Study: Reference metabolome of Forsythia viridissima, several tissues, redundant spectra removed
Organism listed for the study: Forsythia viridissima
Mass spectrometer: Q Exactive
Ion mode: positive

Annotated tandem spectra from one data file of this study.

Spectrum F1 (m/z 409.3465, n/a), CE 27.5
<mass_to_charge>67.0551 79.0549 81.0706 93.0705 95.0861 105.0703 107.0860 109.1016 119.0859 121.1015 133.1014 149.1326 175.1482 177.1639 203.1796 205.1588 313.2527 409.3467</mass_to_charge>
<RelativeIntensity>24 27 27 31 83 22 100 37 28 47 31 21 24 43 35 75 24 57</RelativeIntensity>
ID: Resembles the [M+H-H2O]+ spectrum of Dipterocarpol (CC(C)=CCCC(C)(O)C1CCC2(C)C1CCC1C3(C)CCC(=O)C(C)(C)C3CCC12C, m/z 425.3778); the precursor differs by -CH4. Ion formula C29H45O+. The link is tentative.
Peak formulas, by exact mass: 67.0551 C5H7+; 79.0549 C6H7+; 81.0706 C6H9+; 93.0705 C7H9+; 95.0861 C7H11+; 105.0703 C8H9+; 107.0860 C8H11+; 109.1016 C8H13+; 119.0859 C9H11+; 121.1015 C9H13+; 133.1014 C10H13+; 149.1326 C11H17+; 175.1482 C13H19+; 177.1639 C13H21+; 203.1796 C15H23+; 205.1588 C14H21O+; 409.3467 C29H45O+ (precursor)

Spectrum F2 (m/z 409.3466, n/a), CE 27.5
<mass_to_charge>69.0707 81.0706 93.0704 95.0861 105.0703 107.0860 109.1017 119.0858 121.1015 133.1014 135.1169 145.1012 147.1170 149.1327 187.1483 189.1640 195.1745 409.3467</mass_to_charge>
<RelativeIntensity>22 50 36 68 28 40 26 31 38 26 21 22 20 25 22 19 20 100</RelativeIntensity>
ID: The ion is C29H45O+. (p = 1.00).
Peak formulas, by exact mass: 69.0707 C5H9+; 81.0706 C6H9+; 93.0704 C7H9+; 95.0861 C7H11+; 105.0703 C8H9+; 107.0860 C8H11+; 109.1017 C8H13+; 119.0858 C9H11+; 121.1015 C9H13+; 133.1014 C10H13+; 135.1169 C10H15+; 145.1012 C11H13+; 147.1170 C11H15+; 149.1327 C11H17+; 187.1483 C14H19+; 189.1640 C14H21+; 195.1745 C13H23O+; 409.3467 C29H45O+ (precursor)

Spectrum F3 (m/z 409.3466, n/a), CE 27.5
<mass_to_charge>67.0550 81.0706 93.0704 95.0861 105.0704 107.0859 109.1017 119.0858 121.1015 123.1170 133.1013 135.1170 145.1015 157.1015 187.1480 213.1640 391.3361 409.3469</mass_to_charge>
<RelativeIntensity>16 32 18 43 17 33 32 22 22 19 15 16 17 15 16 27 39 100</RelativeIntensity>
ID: The ion is C29H45O+. (p = 1.00).
Peak formulas, by exact mass: 67.0550 C5H7+; 81.0706 C6H9+; 93.0704 C7H9+; 95.0861 C7H11+; 105.0704 C8H9+; 107.0859 C8H11+; 109.1017 C8H13+; 119.0858 C9H11+; 121.1015 C9H13+; 123.1170 C9H15+; 133.1013 C10H13+; 135.1170 C10H15+; 145.1015 C11H13+; 157.1015 C12H13+; 187.1480 C14H19+; 213.1640 C16H21+; 391.3361 C29H43+ (H2O lost); 409.3469 C29H45O+ (precursor)

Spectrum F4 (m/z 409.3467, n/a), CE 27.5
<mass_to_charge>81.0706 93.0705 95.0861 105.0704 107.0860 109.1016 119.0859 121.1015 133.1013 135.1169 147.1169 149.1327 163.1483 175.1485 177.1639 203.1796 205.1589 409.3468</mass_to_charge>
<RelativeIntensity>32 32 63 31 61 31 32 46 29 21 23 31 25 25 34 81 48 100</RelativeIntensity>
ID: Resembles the [M+H-H2O]+ spectrum of Katonic acid methyl ester (COC(=O)C1(C)CCC2(C)CCC3(C)C(=CCC4C5(C)CCC(O)C(C)(C)C5CCC43C)C2C1, m/z 453.3727); the precursor differs by -C2H4O. That gives C29H45O+. Treat the relationship as a lead only.
Peak formulas, by exact mass: 81.0706 C6H9+; 93.0705 C7H9+; 95.0861 C7H11+; 105.0704 C8H9+; 107.0860 C8H11+; 109.1016 C8H13+; 119.0859 C9H11+; 121.1015 C9H13+; 133.1013 C10H13+; 135.1169 C10H15+; 147.1169 C11H15+; 149.1327 C11H17+; 163.1483 C12H19+; 175.1485 C13H19+; 177.1639 C13H21+; 203.1796 C15H23+; 205.1589 C14H21O+; 409.3468 C29H45O+ (precursor)

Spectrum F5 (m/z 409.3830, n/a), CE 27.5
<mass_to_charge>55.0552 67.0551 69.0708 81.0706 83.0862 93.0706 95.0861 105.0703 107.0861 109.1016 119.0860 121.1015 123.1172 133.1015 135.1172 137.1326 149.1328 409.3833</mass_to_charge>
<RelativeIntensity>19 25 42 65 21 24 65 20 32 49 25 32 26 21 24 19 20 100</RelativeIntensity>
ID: The ion is C30H49+. (p = 1.00).
Peak formulas, by exact mass: 55.0552 C4H7+; 67.0551 C5H7+; 69.0708 C5H9+; 81.0706 C6H9+; 83.0862 C6H11+; 93.0706 C7H9+; 95.0861 C7H11+; 105.0703 C8H9+; 107.0861 C8H11+; 109.1016 C8H13+; 119.0860 C9H11+; 121.1015 C9H13+; 123.1172 C9H15+; 133.1015 C10H13+; 135.1172 C10H15+; 137.1326 C10H17+; 149.1328 C11H17+; 409.3833 C30H49+ (precursor)

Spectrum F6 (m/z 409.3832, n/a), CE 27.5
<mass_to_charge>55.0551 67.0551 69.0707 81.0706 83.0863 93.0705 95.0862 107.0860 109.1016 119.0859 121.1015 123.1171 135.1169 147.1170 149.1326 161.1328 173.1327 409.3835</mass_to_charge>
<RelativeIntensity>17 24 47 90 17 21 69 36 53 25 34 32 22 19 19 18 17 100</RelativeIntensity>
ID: The ion is C30H49+. (p = 1.00).
Peak formulas, by exact mass: 55.0551 C4H7+; 67.0551 C5H7+; 69.0707 C5H9+; 81.0706 C6H9+; 83.0863 C6H11+; 93.0705 C7H9+; 95.0862 C7H11+; 107.0860 C8H11+; 109.1016 C8H13+; 119.0859 C9H11+; 121.1015 C9H13+; 123.1171 C9H15+; 135.1169 C10H15+; 147.1170 C11H15+; 149.1326 C11H17+; 161.1328 C12H17+; 173.1327 C13H17+; 409.3835 C30H49+ (precursor)

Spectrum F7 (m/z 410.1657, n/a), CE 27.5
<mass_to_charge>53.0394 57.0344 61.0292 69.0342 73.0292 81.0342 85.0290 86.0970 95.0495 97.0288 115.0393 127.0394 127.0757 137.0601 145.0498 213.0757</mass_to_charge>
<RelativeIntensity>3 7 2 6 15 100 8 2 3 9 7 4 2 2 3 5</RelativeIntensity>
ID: C16H28NO11+; most likely C16H24O11 as [M+NH4]+. No structure assigned. (p = 0.98).
Peak formulas, by exact mass: 57.0344 C3H5O+; 69.0342 C4H5O+; 73.0292 C3H5O2+; 81.0342 C5H5O+; 85.0290 C4H5O2+; 97.0288 C5H5O2+; 115.0393 C5H7O3+; 127.0394 C6H7O3+; 213.0757 C10H13O5+
Possible structures for C16H24O11 [M+NH4]+ (probability): OCC1(O)COC(OCC2OC(OCc3ccco3)C(O)C(O)C2O)C1O (in silico), p=6%; OC1COC(OCC2OC(OCc3ccco3)C(O)C(O)C2O)C(O)C1O (in silico), p=3%; OC1COC(OCC2OC(OCc3ccoc3)C(O)C(O)C2O)C(O)C1O (in silico), p=3%; not listed, p=88%

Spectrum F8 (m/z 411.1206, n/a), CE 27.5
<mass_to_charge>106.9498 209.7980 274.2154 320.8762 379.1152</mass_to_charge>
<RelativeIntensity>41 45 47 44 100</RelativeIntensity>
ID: Unassigned.

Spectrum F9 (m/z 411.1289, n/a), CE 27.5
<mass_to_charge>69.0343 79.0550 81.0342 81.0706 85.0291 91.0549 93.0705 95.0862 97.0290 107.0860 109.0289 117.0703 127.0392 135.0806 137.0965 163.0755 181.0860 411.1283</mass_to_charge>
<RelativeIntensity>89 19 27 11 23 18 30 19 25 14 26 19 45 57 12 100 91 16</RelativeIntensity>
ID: The ion is C19H23O10+. (p = 0.97).
Peak formulas, by exact mass: 69.0343 C4H5O+; 79.0550 C6H7+; 81.0342 C5H5O+; 81.0706 C6H9+; 85.0291 C4H5O2+; 91.0549 C7H7+; 93.0705 C7H9+; 95.0862 C7H11+; 97.0290 C5H5O2+; 107.0860 C8H11+; 109.0289 C6H5O2+; 117.0703 C9H9+; 127.0392 C6H7O3+; 135.0806 C9H11O+; 137.0965 C9H13O+; 163.0755 C10H11O2+; 181.0860 C10H13O3+; 411.1283 C19H23O10+ (precursor)

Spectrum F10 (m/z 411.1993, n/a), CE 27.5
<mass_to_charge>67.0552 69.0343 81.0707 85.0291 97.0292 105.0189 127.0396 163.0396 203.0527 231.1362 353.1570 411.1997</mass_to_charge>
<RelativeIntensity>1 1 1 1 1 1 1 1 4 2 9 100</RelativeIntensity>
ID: C19H32NaO8+; most likely C19H32O8 as [M+Na]+. No structure assigned. (p = 0.96).
Peak formulas, by exact mass: 67.0552 C5H7+; 69.0343 C4H5O+; 81.0707 C6H9+; 85.0291 C4H5O2+; 97.0292 C5H5O2+; 105.0189 C3H5O4+; 127.0396 C6H7O3+; 163.0396 C9H7O3+; 203.0527 C6H12NaO6+; 231.1362 C13H20NaO2+; 353.1570 C16H26NaO7+ (C3H6O lost); 411.1997 C19H32NaO8+ (precursor)
Possible structures for C19H32O8 [M+Na]+ (probability): CC(=O)CC(O)C1=C(C)CC(OC2OC(CO)C(O)C(O)C2O)CC1(C)C (in silico), p=6%; CC(=O)CCC1=C(C)C(OC2OC(CO)C(O)C(O)C2O)C(O)CC1(C)C, p=3%; Rehmaionoside C, CC(=O)C=CC1(O)C(C)(C)CCCC1(C)OC1OC(CO)C(O)C(O)C1O, p=3%; not listed, p=88%

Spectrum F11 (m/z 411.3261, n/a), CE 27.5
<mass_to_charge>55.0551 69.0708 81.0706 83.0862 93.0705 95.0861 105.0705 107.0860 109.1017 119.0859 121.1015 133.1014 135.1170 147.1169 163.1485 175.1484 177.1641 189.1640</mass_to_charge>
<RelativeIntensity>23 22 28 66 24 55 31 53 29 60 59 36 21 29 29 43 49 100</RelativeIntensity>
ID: The ion is C28H43O2+. (p = 1.00).
Peak formulas, by exact mass: 55.0551 C4H7+; 69.0708 C5H9+; 81.0706 C6H9+; 83.0862 C6H11+; 93.0705 C7H9+; 95.0861 C7H11+; 105.0705 C8H9+; 107.0860 C8H11+; 109.1017 C8H13+; 119.0859 C9H11+; 121.1015 C9H13+; 133.1014 C10H13+; 135.1170 C10H15+; 147.1169 C11H15+; 163.1485 C12H19+; 175.1484 C13H19+; 177.1641 C13H21+; 189.1640 C14H21+
Possible structures for C28H44O3 [M+H-H2O]+ (probability): CC1CCCC2(C(=O)O)CCC3(C)C(=CCC4C5(C)CCC(O)C(C)C5CCC43C)C12, p=6%; CC1CCC2(C(=O)O)CCC3(C)C(=CCC4C5(C)CCC(O)CC5CCC43C)C2C1C, p=4%; not listed, p=90%

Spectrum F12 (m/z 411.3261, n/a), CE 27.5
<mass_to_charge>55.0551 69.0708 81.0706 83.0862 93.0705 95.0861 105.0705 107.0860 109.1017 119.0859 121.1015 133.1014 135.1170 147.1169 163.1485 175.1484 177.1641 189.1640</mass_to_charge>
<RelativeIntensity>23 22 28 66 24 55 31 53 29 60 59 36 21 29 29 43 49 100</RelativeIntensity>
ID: The ion is C28H43O2+. (p = 1.00).
Peak formulas, by exact mass: 55.0551 C4H7+; 69.0708 C5H9+; 81.0706 C6H9+; 83.0862 C6H11+; 93.0705 C7H9+; 95.0861 C7H11+; 105.0705 C8H9+; 107.0860 C8H11+; 109.1017 C8H13+; 119.0859 C9H11+; 121.1015 C9H13+; 133.1014 C10H13+; 135.1170 C10H15+; 147.1169 C11H15+; 163.1485 C12H19+; 175.1484 C13H19+; 177.1641 C13H21+; 189.1640 C14H21+
Possible structures for C28H44O3 [M+H-H2O]+ (probability): CC1CCCC2(C(=O)O)CCC3(C)C(=CCC4C5(C)CCC(O)C(C)C5CCC43C)C12, p=6%; CC1CCC2(C(=O)O)CCC3(C)C(=CCC4C5(C)CCC(O)CC5CCC43C)C2C1C, p=4%; not listed, p=90%
